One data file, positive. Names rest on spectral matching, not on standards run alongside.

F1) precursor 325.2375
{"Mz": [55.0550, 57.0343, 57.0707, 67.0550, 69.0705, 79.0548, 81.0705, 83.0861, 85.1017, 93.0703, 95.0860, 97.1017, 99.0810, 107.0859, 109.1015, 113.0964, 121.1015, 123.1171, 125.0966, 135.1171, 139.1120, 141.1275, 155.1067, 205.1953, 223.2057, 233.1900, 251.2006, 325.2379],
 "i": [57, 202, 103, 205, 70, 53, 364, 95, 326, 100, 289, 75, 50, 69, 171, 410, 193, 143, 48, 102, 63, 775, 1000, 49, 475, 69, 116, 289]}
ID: The ion is C19H33O4+. (p = 0.99). RT = 8.4 min.
Annotated peaks: 55.0550 = C4H7+; 57.0343 = C3H5O+; 57.0707 = C4H9+; 67.0550 = C5H7+; 69.0705 = C5H9+; 79.0548 = C6H7+; 81.0705 = C6H9+; 83.0861 = C6H11+; 85.1017 = C6H13+; 93.0703 = C7H9+; 95.0860 = C7H11+; 97.1017 = C7H13+; 99.0810 = C6H11O+; 107.0859 = C8H11+; 109.1015 = C8H13+; 113.0964 = C7H13O+; 121.1015 = C9H13+; 123.1171 = C9H15+; 125.0966 = C8H13O+; 135.1171 = C10H15+ loss of C9H18O4; 139.1120 = C9H15O+ loss of C10H18O3; 141.1275 = C9H17O+ loss of C10H16O3; 155.1067 = C9H15O2+ loss of C10H18O2; 205.1953 = C15H25+ loss of C4H8O4; 223.2057 = C15H27O+ loss of C4H6O3; 233.1900 = C16H25O+ loss of C3H8O3; 251.2006 = C16H27O2+ loss of C3H6O2; 325.2379 = precursor

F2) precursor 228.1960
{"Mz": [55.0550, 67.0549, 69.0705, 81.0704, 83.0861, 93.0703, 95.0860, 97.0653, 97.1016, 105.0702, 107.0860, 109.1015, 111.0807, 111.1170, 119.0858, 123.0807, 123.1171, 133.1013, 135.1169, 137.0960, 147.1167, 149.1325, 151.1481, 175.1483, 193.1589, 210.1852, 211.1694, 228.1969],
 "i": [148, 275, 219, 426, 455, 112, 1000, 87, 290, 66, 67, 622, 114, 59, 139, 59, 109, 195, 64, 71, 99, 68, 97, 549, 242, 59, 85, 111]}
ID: The ion is C13H26NO2+. (p = 1.00). RT = 8.8 min.
Annotated peaks: 55.0550 = C4H7+ loss of C9H19NO2; 67.0549 = C5H7+ loss of C8H19NO2; 69.0705 = C5H9+ loss of C8H17NO2; 81.0704 = C6H9+ loss of C7H17NO2; 83.0861 = C6H11+ loss of C7H15NO2; 93.0703 = C7H9+ loss of C6H17NO2; 95.0860 = C7H11+ loss of C6H15NO2; 97.0653 = C6H9O+ loss of C7H17NO; 97.1016 = C7H13+ loss of C6H13NO2; 105.0702 = C8H9+ loss of C5H17NO2; 107.0860 = C8H11+ loss of C5H15NO2; 109.1015 = C8H13+ loss of C5H13NO2; 111.0807 = C7H11O+ loss of C6H15NO; 111.1170 = C8H15+ loss of C5H11NO2; 119.0858 = C9H11+ loss of C4H15NO2; 123.0807 = C8H11O+ loss of C5H15NO; 123.1171 = C9H15+ loss of C4H11NO2; 133.1013 = C10H13+ loss of C3H13NO2; 135.1169 = C10H15+ loss of C3H11NO2; 147.1167 = C11H15+ loss of C2H11NO2; 149.1325 = C11H17+ loss of C2H9NO2; 151.1481 = C11H19+ loss of C2H7NO2; 175.1483 = C13H19+ loss of 2 H2O + NH3; 193.1589 = C13H21O+ loss of H2O + NH3; 210.1852 = C13H24NO+ loss of H2O; 211.1694 = C13H23O2+ loss of NH3; 228.1969 = precursor

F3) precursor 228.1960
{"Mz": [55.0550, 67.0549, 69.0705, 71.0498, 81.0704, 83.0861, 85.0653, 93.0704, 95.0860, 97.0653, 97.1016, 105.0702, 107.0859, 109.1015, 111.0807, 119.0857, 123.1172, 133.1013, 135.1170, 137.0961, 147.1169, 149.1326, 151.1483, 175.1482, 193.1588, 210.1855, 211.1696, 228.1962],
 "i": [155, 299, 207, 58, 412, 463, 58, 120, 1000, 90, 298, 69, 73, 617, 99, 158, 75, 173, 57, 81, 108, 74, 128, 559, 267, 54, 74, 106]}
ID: The ion is C13H26NO2+. (p = 1.00). RT = 8.3 min.
Annotated peaks: 55.0550 = C4H7+ loss of C9H19NO2; 67.0549 = C5H7+ loss of C8H19NO2; 69.0705 = C5H9+ loss of C8H17NO2; 71.0498 = C4H7O+ loss of C9H19NO; 81.0704 = C6H9+ loss of C7H17NO2; 83.0861 = C6H11+ loss of C7H15NO2; 85.0653 = C5H9O+ loss of C8H17NO; 93.0704 = C7H9+ loss of C6H17NO2; 95.0860 = C7H11+ loss of C6H15NO2; 97.0653 = C6H9O+ loss of C7H17NO; 97.1016 = C7H13+ loss of C6H13NO2; 105.0702 = C8H9+ loss of C5H17NO2; 107.0859 = C8H11+ loss of C5H15NO2; 109.1015 = C8H13+ loss of C5H13NO2; 111.0807 = C7H11O+ loss of C6H15NO; 119.0857 = C9H11+ loss of C4H15NO2; 123.1172 = C9H15+ loss of C4H11NO2; 133.1013 = C10H13+ loss of C3H13NO2; 135.1170 = C10H15+ loss of C3H11NO2; 147.1169 = C11H15+ loss of C2H11NO2; 149.1326 = C11H17+ loss of C2H9NO2; 151.1483 = C11H19+ loss of C2H7NO2; 175.1482 = C13H19+ loss of 2 H2O + NH3; 193.1588 = C13H21O+ loss of H2O + NH3; 210.1855 = C13H24NO+ loss of H2O; 211.1696 = C13H23O2+ loss of NH3; 228.1962 = precursor

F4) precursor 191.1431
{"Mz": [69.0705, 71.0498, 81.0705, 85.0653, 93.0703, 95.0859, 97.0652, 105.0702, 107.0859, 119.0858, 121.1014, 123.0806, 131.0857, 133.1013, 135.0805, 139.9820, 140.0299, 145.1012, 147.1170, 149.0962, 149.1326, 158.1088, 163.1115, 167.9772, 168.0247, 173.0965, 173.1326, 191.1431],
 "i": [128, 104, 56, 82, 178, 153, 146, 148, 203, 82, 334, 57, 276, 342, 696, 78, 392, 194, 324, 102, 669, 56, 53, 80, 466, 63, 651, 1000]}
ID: The ion is C13H19O+. (p = 1.00). RT = 8.6 min.
Annotated peaks: 69.0705 = C5H9+ loss of C8H10O; 71.0498 = C4H7O+ loss of C9H12; 81.0705 = C6H9+ loss of C7H10O; 85.0653 = C5H9O+ loss of C8H10; 93.0703 = C7H9+ loss of C6H10O; 95.0859 = C7H11+ loss of C6H8O; 97.0652 = C6H9O+ loss of C7H10; 105.0702 = C8H9+ loss of C5H10O; 107.0859 = C8H11+ loss of C5H8O; 119.0858 = C9H11+ loss of C4H8O; 121.1014 = C9H13+ loss of C4H6O; 123.0806 = C8H11O+ loss of C5H8; 131.0857 = C10H11+ loss of C3H8O; 133.1013 = C10H13+ loss of C3H6O; 135.0805 = C9H11O+ loss of C4H8; 145.1012 = C11H13+ loss of C2H6O; 147.1170 = C11H15+ loss of C2H4O; 149.0962 = C10H13O+ loss of C3H6; 149.1326 = C11H17+ loss of C2H2O; 163.1115 = C11H15O+ loss of C2H4; 173.1326 = C13H17+ loss of H2O; 191.1431 = precursor

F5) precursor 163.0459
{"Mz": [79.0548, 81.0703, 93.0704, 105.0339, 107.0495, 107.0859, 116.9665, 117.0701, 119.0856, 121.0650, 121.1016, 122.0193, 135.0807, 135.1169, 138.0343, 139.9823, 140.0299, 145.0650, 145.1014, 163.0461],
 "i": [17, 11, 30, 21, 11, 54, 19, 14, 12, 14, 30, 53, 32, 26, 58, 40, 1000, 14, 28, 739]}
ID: Not annotated. RT = 8.8 min

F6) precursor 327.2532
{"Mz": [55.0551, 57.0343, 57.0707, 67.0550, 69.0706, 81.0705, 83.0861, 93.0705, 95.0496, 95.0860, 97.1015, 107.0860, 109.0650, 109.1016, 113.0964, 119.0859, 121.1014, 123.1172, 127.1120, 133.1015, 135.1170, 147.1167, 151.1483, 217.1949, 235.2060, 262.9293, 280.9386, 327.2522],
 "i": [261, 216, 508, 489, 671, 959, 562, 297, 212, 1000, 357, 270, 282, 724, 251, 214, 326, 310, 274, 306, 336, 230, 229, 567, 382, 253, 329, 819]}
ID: The ion is C19H35O4+. (p = 1.00). RT = 8.3 min.
Annotated peaks: 55.0551 = C4H7+; 57.0343 = C3H5O+; 57.0707 = C4H9+; 67.0550 = C5H7+; 69.0706 = C5H9+; 81.0705 = C6H9+; 83.0861 = C6H11+; 93.0705 = C7H9+; 95.0496 = C6H7O+; 95.0860 = C7H11+; 97.1015 = C7H13+; 107.0860 = C8H11+; 109.0650 = C7H9O+; 109.1016 = C8H13+; 113.0964 = C7H13O+; 119.0859 = C9H11+; 121.1014 = C9H13+; 123.1172 = C9H15+; 127.1120 = C8H15O+; 133.1015 = C10H13+ loss of C9H22O4; 135.1170 = C10H15+ loss of C9H20O4; 147.1167 = C11H15+ loss of C8H20O4; 151.1483 = C11H19+ loss of C8H16O4; 217.1949 = C16H25+ loss of C3H10O4; 235.2060 = C16H27O+ loss of C3H8O3; 327.2522 = precursor

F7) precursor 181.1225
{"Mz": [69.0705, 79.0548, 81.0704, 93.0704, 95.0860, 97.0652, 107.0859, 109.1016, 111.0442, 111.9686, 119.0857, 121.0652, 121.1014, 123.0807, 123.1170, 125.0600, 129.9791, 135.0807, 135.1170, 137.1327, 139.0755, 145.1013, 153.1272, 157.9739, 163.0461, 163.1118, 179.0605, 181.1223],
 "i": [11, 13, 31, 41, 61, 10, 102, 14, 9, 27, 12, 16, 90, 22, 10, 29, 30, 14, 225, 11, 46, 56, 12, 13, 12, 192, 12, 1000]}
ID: [M+H]+, C11H16O2, CC1(C)CCCC2(C)OC(=O)C=C12, Dihydroactinidiolide [level 2]. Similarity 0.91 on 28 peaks. RT = 8.5 min.
Annotated peaks: 69.0705 = C5H9+ loss of C6H8O2; 79.0548 = C6H7+ loss of C5H10O2; 81.0704 = C6H9+ loss of C5H8O2; 93.0704 = C7H9+ loss of C4H8O2; 95.0860 = C7H11+ loss of C4H6O2; 97.0652 = C6H9O+ loss of C5H8O; 107.0859 = C8H11+ loss of C3H6O2; 109.1016 = C8H13+ loss of C3H4O2; 111.0442 = C6H7O2+ loss of C5H10; 119.0857 = C9H11+ loss of C2H6O2; 121.0652 = C8H9O+ loss of C3H8O; 121.1014 = C9H13+ loss of C2H4O2; 123.0807 = C8H11O+ loss of C3H6O; 125.0600 = C7H9O2+ loss of C4H8; 135.1170 = C10H15+ loss of CH2O2; 137.1327 = C10H17+ loss of CO2; 139.0755 = C8H11O2+ loss of C3H6; 145.1013 = C11H13+ loss of 2 H2O; 153.1272 = C10H17O+ loss of CO; 163.1118 = C11H15O+ loss of H2O; 181.1223 = precursor

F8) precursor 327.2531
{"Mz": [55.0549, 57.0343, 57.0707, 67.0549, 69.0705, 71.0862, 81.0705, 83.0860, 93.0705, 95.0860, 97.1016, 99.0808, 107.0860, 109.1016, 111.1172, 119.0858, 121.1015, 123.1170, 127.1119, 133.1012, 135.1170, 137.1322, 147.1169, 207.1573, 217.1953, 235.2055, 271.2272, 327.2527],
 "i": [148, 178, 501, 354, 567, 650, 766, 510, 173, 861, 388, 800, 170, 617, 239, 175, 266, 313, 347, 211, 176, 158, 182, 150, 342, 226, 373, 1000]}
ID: The ion is C19H35O4+. (p = 1.00). RT = 8.9 min.
Annotated peaks: 55.0549 = C4H7+; 57.0343 = C3H5O+; 57.0707 = C4H9+; 67.0549 = C5H7+; 69.0705 = C5H9+; 71.0862 = C5H11+; 81.0705 = C6H9+; 83.0860 = C6H11+; 93.0705 = C7H9+; 95.0860 = C7H11+; 97.1016 = C7H13+; 99.0808 = C6H11O+; 107.0860 = C8H11+; 109.1016 = C8H13+; 111.1172 = C8H15+; 119.0858 = C9H11+; 121.1015 = C9H13+; 123.1170 = C9H15+; 127.1119 = C8H15O+; 133.1012 = C10H13+ loss of C9H22O4; 135.1170 = C10H15+ loss of C9H20O4; 137.1322 = C10H17+ loss of C9H18O4; 147.1169 = C11H15+ loss of C8H20O4; 217.1953 = C16H25+ loss of C3H10O4; 235.2055 = C16H27O+ loss of C3H8O3; 271.2272 = C16H31O3+ loss of C3H4O; 327.2527 = precursor

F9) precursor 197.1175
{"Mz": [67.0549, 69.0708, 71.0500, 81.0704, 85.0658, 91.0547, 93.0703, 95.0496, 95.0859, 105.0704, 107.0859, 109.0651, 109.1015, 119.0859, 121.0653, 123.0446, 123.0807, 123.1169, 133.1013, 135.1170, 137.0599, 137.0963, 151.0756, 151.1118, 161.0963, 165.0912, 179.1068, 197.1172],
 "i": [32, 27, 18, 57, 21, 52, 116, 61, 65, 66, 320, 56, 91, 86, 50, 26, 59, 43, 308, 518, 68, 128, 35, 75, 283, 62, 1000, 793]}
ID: Loliolide, C11H16O3, [M+H]+, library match (level 2). SMILES CC1(C)CC(O)CC2(C)OC(=O)C=C12. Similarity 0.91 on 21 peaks. RT = 8.6 min.
Annotated peaks: 81.0704 = C6H9+ loss of C5H8O3; 91.0547 = C7H7+ loss of C4H10O3; 93.0703 = C7H9+ loss of C4H8O3; 95.0496 = C6H7O+ loss of C5H10O2; 95.0859 = C7H11+ loss of C4H6O3; 105.0704 = C8H9+ loss of C3H8O3; 107.0859 = C8H11+ loss of C3H6O3; 109.0651 = C7H9O+ loss of C4H8O2; 109.1015 = C8H13+ loss of C3H4O3; 119.0859 = C9H11+ loss of C2H6O3; 121.0653 = C8H9O+ loss of C3H8O2; 123.0446 = C7H7O2+ loss of C4H10O; 123.0807 = C8H11O+ loss of C3H6O2; 123.1169 = C9H15+ loss of C2H2O3; 133.1013 = C10H13+ loss of CH2O2 + H2O; 135.1170 = C10H15+ loss of CH2O3; 137.0599 = C8H9O2+ loss of C3H8O; 137.0963 = C9H13O+ loss of C2H4O2; 151.0756 = C9H11O2+ loss of C2H6O; 151.1118 = C10H15O+ loss of CH2O2; 161.0963 = C11H13O+ loss of 2 H2O; 179.1068 = C11H15O2+ loss of H2O; 197.1172 = precursor

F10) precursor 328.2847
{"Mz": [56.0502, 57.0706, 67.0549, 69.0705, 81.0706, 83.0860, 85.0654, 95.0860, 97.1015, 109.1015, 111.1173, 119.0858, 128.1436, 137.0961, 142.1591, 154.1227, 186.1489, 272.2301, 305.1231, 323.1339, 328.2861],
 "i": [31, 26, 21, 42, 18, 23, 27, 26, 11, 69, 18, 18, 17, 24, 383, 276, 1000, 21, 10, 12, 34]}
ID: Best ion formula, uncertain: C19H38NO3+. (p = 0.88). RT = 8.8 min.
Annotated peaks: 69.0705 = C5H9+; 109.1015 = C8H13+; 142.1591 = C9H20N+ loss of C10H18O3; 154.1227 = C9H16NO+ loss of C10H22O2; 186.1489 = C10H20NO2+ loss of C9H18O; 328.2861 = precursor

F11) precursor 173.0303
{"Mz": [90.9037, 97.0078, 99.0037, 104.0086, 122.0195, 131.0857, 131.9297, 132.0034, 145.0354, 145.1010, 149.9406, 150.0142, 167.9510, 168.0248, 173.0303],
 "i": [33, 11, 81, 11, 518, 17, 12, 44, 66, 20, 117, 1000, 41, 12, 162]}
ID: Unknown. RT = 8.8 min

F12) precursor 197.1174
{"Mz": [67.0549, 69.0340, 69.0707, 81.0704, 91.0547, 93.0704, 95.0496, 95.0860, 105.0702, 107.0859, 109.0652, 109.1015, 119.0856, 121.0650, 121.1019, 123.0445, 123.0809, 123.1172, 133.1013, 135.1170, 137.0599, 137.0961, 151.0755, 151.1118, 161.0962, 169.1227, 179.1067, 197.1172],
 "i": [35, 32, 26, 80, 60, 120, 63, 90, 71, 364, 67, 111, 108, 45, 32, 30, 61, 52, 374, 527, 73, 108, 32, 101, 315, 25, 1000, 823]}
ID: Level 2: Loliolide | C11H16O3 | [M+H]+ | CC1(C)CC(O)CC2(C)OC(=O)C=C12. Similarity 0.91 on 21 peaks. RT = 8.5 min.
Annotated peaks: 81.0704 = C6H9+ loss of C5H8O3; 91.0547 = C7H7+ loss of C4H10O3; 93.0704 = C7H9+ loss of C4H8O3; 95.0496 = C6H7O+ loss of C5H10O2; 95.0860 = C7H11+ loss of C4H6O3; 105.0702 = C8H9+ loss of C3H8O3; 107.0859 = C8H11+ loss of C3H6O3; 109.0652 = C7H9O+ loss of C4H8O2; 109.1015 = C8H13+ loss of C3H4O3; 119.0856 = C9H11+ loss of C2H6O3; 121.0650 = C8H9O+ loss of C3H8O2; 123.0445 = C7H7O2+ loss of C4H10O; 123.0809 = C8H11O+ loss of C3H6O2; 123.1172 = C9H15+ loss of C2H2O3; 133.1013 = C10H13+ loss of CH2O2 + H2O; 135.1170 = C10H15+ loss of CH2O3; 137.0599 = C8H9O2+ loss of C3H8O; 137.0961 = C9H13O+ loss of C2H4O2; 151.0755 = C9H11O2+ loss of C2H6O; 151.1118 = C10H15O+ loss of CH2O2; 161.0962 = C11H13O+ loss of 2 H2O; 169.1227 = C10H17O2+ loss of CO; 179.1067 = C11H15O2+ loss of H2O; 197.1172 = precursor

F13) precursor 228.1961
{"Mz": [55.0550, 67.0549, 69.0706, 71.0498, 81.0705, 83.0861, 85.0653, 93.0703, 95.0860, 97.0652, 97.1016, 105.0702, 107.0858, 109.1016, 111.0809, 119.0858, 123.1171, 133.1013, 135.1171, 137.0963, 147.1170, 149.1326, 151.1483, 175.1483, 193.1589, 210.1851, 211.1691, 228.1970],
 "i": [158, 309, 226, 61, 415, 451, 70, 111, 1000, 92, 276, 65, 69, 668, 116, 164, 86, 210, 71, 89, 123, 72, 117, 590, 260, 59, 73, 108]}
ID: The ion is C13H26NO2+. Likely class: Fatty Acyls. (p = 1.00). RT = 8.5 min.
Annotated peaks: 55.0550 = C4H7+ loss of C9H19NO2; 67.0549 = C5H7+ loss of C8H19NO2; 69.0706 = C5H9+ loss of C8H17NO2; 71.0498 = C4H7O+ loss of C9H19NO; 81.0705 = C6H9+ loss of C7H17NO2; 83.0861 = C6H11+ loss of C7H15NO2; 85.0653 = C5H9O+ loss of C8H17NO; 93.0703 = C7H9+ loss of C6H17NO2; 95.0860 = C7H11+ loss of C6H15NO2; 97.0652 = C6H9O+ loss of C7H17NO; 97.1016 = C7H13+ loss of C6H13NO2; 105.0702 = C8H9+ loss of C5H17NO2; 107.0858 = C8H11+ loss of C5H15NO2; 109.1016 = C8H13+ loss of C5H13NO2; 111.0809 = C7H11O+ loss of C6H15NO; 119.0858 = C9H11+ loss of C4H15NO2; 123.1171 = C9H15+ loss of C4H11NO2; 133.1013 = C10H13+ loss of C3H13NO2; 135.1171 = C10H15+ loss of C3H11NO2; 147.1170 = C11H15+ loss of C2H11NO2; 149.1326 = C11H17+ loss of C2H9NO2; 151.1483 = C11H19+ loss of C2H7NO2; 175.1483 = C13H19+ loss of 2 H2O + NH3; 193.1589 = C13H21O+ loss of H2O + NH3; 210.1851 = C13H24NO+ loss of H2O; 211.1691 = C13H23O2+ loss of NH3; 228.1970 = precursor

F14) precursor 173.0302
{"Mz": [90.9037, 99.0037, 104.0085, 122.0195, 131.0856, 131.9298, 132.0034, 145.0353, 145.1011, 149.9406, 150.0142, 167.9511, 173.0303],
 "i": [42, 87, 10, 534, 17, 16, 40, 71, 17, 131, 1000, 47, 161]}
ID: No annotation. RT = 8.9 min

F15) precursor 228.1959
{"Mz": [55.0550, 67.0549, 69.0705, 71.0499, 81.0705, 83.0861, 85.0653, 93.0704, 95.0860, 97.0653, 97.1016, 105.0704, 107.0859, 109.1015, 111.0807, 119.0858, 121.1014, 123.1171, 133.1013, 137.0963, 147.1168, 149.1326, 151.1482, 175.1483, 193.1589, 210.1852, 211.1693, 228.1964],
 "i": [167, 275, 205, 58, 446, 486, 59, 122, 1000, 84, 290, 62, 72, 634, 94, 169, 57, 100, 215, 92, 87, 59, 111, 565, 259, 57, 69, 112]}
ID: The ion is C13H26NO2+. Likely class: Fatty Acyls. (p = 1.00). RT = 8.4 min.
Annotated peaks: 55.0550 = C4H7+ loss of C9H19NO2; 67.0549 = C5H7+ loss of C8H19NO2; 69.0705 = C5H9+ loss of C8H17NO2; 71.0499 = C4H7O+ loss of C9H19NO; 81.0705 = C6H9+ loss of C7H17NO2; 83.0861 = C6H11+ loss of C7H15NO2; 85.0653 = C5H9O+ loss of C8H17NO; 93.0704 = C7H9+ loss of C6H17NO2; 95.0860 = C7H11+ loss of C6H15NO2; 97.0653 = C6H9O+ loss of C7H17NO; 97.1016 = C7H13+ loss of C6H13NO2; 105.0704 = C8H9+ loss of C5H17NO2; 107.0859 = C8H11+ loss of C5H15NO2; 109.1015 = C8H13+ loss of C5H13NO2; 111.0807 = C7H11O+ loss of C6H15NO; 119.0858 = C9H11+ loss of C4H15NO2; 121.1014 = C9H13+ loss of C4H13NO2; 123.1171 = C9H15+ loss of C4H11NO2; 133.1013 = C10H13+ loss of C3H13NO2; 147.1168 = C11H15+ loss of C2H11NO2; 149.1326 = C11H17+ loss of C2H9NO2; 151.1482 = C11H19+ loss of C2H7NO2; 175.1483 = C13H19+ loss of 2 H2O + NH3; 193.1589 = C13H21O+ loss of H2O + NH3; 210.1852 = C13H24NO+ loss of H2O; 211.1693 = C13H23O2+ loss of NH3; 228.1964 = precursor

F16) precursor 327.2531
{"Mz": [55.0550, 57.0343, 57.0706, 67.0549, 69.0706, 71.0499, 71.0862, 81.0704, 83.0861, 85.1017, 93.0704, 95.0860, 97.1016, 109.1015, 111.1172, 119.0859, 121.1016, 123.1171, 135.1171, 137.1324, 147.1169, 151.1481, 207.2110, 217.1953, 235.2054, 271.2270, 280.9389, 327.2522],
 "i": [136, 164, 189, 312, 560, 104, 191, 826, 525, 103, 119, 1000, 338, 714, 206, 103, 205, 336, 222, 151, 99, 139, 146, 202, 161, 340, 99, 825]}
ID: The ion is C19H35O4+. (p = 1.00). RT = 8.7 min.
Annotated peaks: 55.0550 = C4H7+; 57.0343 = C3H5O+; 57.0706 = C4H9+; 67.0549 = C5H7+; 69.0706 = C5H9+; 71.0499 = C4H7O+; 71.0862 = C5H11+; 81.0704 = C6H9+; 83.0861 = C6H11+; 85.1017 = C6H13+; 93.0704 = C7H9+; 95.0860 = C7H11+; 97.1016 = C7H13+; 109.1015 = C8H13+; 111.1172 = C8H15+; 119.0859 = C9H11+; 121.1016 = C9H13+; 123.1171 = C9H15+; 135.1171 = C10H15+ loss of C9H20O4; 137.1324 = C10H17+ loss of C9H18O4; 147.1169 = C11H15+ loss of C8H20O4; 151.1481 = C11H19+ loss of C8H16O4; 207.2110 = C15H27+ loss of C4H8O4; 217.1953 = C16H25+ loss of C3H10O4; 235.2054 = C16H27O+ loss of C3H8O3; 271.2270 = C16H31O3+ loss of C3H4O; 327.2522 = precursor

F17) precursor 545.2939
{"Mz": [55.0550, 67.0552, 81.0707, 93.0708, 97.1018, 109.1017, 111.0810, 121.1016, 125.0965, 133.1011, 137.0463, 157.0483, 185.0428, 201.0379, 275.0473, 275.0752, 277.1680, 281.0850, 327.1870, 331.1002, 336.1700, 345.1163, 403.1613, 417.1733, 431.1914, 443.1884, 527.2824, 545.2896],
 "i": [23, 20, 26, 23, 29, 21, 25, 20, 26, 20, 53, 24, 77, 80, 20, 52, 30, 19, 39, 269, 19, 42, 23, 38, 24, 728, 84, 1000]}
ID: No confident match or formula. RT = 8.8 min

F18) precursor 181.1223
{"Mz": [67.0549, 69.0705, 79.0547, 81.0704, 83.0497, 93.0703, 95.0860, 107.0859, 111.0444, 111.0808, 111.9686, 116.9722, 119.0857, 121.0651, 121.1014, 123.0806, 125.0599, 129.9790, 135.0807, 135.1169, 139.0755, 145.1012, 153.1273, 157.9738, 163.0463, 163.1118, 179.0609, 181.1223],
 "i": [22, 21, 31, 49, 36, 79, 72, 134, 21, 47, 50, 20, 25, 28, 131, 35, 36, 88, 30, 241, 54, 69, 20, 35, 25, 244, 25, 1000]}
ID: Level 3: C11H16O2 | [M+H]+ | Dihydroactinidiolide or isomer | CC1(C)CCCC2(C)OC(=O)C=C12. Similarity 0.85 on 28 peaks. RT = 8.9 min.
Annotated peaks: 67.0549 = C5H7+ loss of C6H10O2; 69.0705 = C5H9+ loss of C6H8O2; 79.0547 = C6H7+ loss of C5H10O2; 81.0704 = C6H9+ loss of C5H8O2; 93.0703 = C7H9+ loss of C4H8O2; 95.0860 = C7H11+ loss of C4H6O2; 107.0859 = C8H11+ loss of C3H6O2; 111.0444 = C6H7O2+ loss of C5H10; 119.0857 = C9H11+ loss of C2H6O2; 121.0651 = C8H9O+ loss of C3H8O; 121.1014 = C9H13+ loss of C2H4O2; 123.0806 = C8H11O+ loss of C3H6O; 125.0599 = C7H9O2+ loss of C4H8; 135.1169 = C10H15+ loss of CH2O2; 139.0755 = C8H11O2+ loss of C3H6; 145.1012 = C11H13+ loss of 2 H2O; 153.1273 = C10H17O+ loss of CO; 163.1118 = C11H15O+ loss of H2O; 181.1223 = precursor

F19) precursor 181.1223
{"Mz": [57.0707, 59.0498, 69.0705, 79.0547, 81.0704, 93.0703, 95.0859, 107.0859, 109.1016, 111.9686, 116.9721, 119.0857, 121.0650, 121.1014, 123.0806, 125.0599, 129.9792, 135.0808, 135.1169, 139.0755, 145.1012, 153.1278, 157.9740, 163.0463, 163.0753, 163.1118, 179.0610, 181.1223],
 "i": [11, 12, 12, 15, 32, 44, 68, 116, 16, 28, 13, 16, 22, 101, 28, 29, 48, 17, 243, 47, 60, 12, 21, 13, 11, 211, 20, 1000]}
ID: Neutral formula C11H16O2 ([M+H]+); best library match Dihydroactinidiolide, SMILES C1=C2C(C)(C)CCCC2(C)OC1=O. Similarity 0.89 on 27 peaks. RT = 8.6 min.
Annotated peaks: 57.0707 = C4H9+ loss of C7H8O2; 59.0498 = C3H7O+ loss of C8H10O; 69.0705 = C5H9+ loss of C6H8O2; 79.0547 = C6H7+ loss of C5H10O2; 81.0704 = C6H9+ loss of C5H8O2; 93.0703 = C7H9+ loss of C4H8O2; 95.0859 = C7H11+ loss of C4H6O2; 107.0859 = C8H11+ loss of C3H6O2; 109.1016 = C8H13+ loss of C3H4O2; 119.0857 = C9H11+ loss of C2H6O2; 121.0650 = C8H9O+ loss of C3H8O; 121.1014 = C9H13+ loss of C2H4O2; 123.0806 = C8H11O+ loss of C3H6O; 125.0599 = C7H9O2+ loss of C4H8; 135.1169 = C10H15+ loss of CH2O2; 139.0755 = C8H11O2+ loss of C3H6; 145.1012 = C11H13+ loss of 2 H2O; 153.1278 = C10H17O+ loss of CO; 163.1118 = C11H15O+ loss of H2O; 181.1223 = precursor

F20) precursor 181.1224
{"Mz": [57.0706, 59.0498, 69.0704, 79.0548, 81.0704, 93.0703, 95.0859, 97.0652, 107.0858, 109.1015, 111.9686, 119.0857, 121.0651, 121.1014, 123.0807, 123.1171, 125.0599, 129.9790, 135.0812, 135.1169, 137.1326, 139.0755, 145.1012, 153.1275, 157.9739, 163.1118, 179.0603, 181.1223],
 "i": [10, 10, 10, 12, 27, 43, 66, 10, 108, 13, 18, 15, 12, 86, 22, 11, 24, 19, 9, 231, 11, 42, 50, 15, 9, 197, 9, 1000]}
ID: C11H16O2, seen as [M+H]+. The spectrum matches Dihydroactinidiolide, CC1(C)CCCC2(C)OC(=O)C=C12 (MSI level 2). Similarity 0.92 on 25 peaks. RT = 8.4 min.
Annotated peaks: 57.0706 = C4H9+ loss of C7H8O2; 59.0498 = C3H7O+ loss of C8H10O; 69.0704 = C5H9+ loss of C6H8O2; 79.0548 = C6H7+ loss of C5H10O2; 81.0704 = C6H9+ loss of C5H8O2; 93.0703 = C7H9+ loss of C4H8O2; 95.0859 = C7H11+ loss of C4H6O2; 97.0652 = C6H9O+ loss of C5H8O; 107.0858 = C8H11+ loss of C3H6O2; 109.1015 = C8H13+ loss of C3H4O2; 119.0857 = C9H11+ loss of C2H6O2; 121.0651 = C8H9O+ loss of C3H8O; 121.1014 = C9H13+ loss of C2H4O2; 123.0807 = C8H11O+ loss of C3H6O; 125.0599 = C7H9O2+ loss of C4H8; 135.1169 = C10H15+ loss of CH2O2; 137.1326 = C10H17+ loss of CO2; 139.0755 = C8H11O2+ loss of C3H6; 145.1012 = C11H13+ loss of 2 H2O; 153.1275 = C10H17O+ loss of CO; 163.1118 = C11H15O+ loss of H2O; 181.1223 = precursor

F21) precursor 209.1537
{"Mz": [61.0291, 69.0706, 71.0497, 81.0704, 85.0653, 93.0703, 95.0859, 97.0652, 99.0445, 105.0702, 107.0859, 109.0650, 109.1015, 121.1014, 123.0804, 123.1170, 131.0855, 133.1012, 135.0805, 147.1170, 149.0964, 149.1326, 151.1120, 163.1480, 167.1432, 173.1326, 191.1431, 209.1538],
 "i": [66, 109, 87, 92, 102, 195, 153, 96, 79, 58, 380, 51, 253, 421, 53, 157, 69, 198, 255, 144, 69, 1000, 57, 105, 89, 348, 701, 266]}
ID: The ion is C13H21O2+. (p = 1.00). RT = 8.6 min.
Annotated peaks: 61.0291 = C2H5O2+ loss of C11H16; 69.0706 = C5H9+ loss of C8H12O2; 71.0497 = C4H7O+ loss of C9H14O; 81.0704 = C6H9+ loss of C7H12O2; 85.0653 = C5H9O+ loss of C8H12O; 93.0703 = C7H9+ loss of C6H12O2; 95.0859 = C7H11+ loss of C6H10O2; 97.0652 = C6H9O+ loss of C7H12O; 99.0445 = C5H7O2+ loss of C8H14; 105.0702 = C8H9+ loss of C5H12O2; 107.0859 = C8H11+ loss of C5H10O2; 109.0650 = C7H9O+ loss of C6H12O; 109.1015 = C8H13+ loss of C5H8O2; 121.1014 = C9H13+ loss of C4H8O2; 123.0804 = C8H11O+ loss of C5H10O; 123.1170 = C9H15+ loss of C4H6O2; 131.0855 = C10H11+ loss of C3H10O2; 133.1012 = C10H13+ loss of C3H8O2; 135.0805 = C9H11O+ loss of C4H10O; 147.1170 = C11H15+ loss of C2H6O2; 149.0964 = C10H13O+ loss of C3H8O; 149.1326 = C11H17+ loss of C2H4O2; 151.1120 = C10H15O+ loss of C3H6O; 163.1480 = C12H19+ loss of CH2O2; 167.1432 = C11H19O+ loss of C2H2O; 173.1326 = C13H17+ loss of 2 H2O; 191.1431 = C13H19O+ loss of H2O; 209.1538 = precursor

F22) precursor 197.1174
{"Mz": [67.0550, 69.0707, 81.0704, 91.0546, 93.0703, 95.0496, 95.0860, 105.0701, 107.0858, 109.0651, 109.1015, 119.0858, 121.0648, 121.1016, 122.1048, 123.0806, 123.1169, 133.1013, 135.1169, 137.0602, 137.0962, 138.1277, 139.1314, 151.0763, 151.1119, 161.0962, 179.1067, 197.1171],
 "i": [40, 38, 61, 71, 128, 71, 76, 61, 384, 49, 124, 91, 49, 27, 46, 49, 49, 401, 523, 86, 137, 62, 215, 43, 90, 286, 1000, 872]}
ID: Loliolide, C11H16O3, [M+H]+, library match (level 2). SMILES CC1(C)CC(O)CC2(C)OC(=O)C=C12. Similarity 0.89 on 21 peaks. RT = 8.3 min.
Annotated peaks: 81.0704 = C6H9+ loss of C5H8O3; 91.0546 = C7H7+ loss of C4H10O3; 93.0703 = C7H9+ loss of C4H8O3; 95.0496 = C6H7O+ loss of C5H10O2; 95.0860 = C7H11+ loss of C4H6O3; 105.0701 = C8H9+ loss of C3H8O3; 107.0858 = C8H11+ loss of C3H6O3; 109.0651 = C7H9O+ loss of C4H8O2; 109.1015 = C8H13+ loss of C3H4O3; 119.0858 = C9H11+ loss of C2H6O3; 121.0648 = C8H9O+ loss of C3H8O2; 123.0806 = C8H11O+ loss of C3H6O2; 123.1169 = C9H15+ loss of C2H2O3; 133.1013 = C10H13+ loss of CH2O2 + H2O; 135.1169 = C10H15+ loss of CH2O3; 137.0602 = C8H9O2+ loss of C3H8O; 137.0962 = C9H13O+ loss of C2H4O2; 151.0763 = C9H11O2+ loss of C2H6O; 151.1119 = C10H15O+ loss of CH2O2; 161.0962 = C11H13O+ loss of 2 H2O; 179.1067 = C11H15O2+ loss of H2O; 197.1171 = precursor

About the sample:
Source given for the study: environmental samples
Sample metadata: material: algae extract; method: laboratory 7; extract: PPL solid-phase extraction
Data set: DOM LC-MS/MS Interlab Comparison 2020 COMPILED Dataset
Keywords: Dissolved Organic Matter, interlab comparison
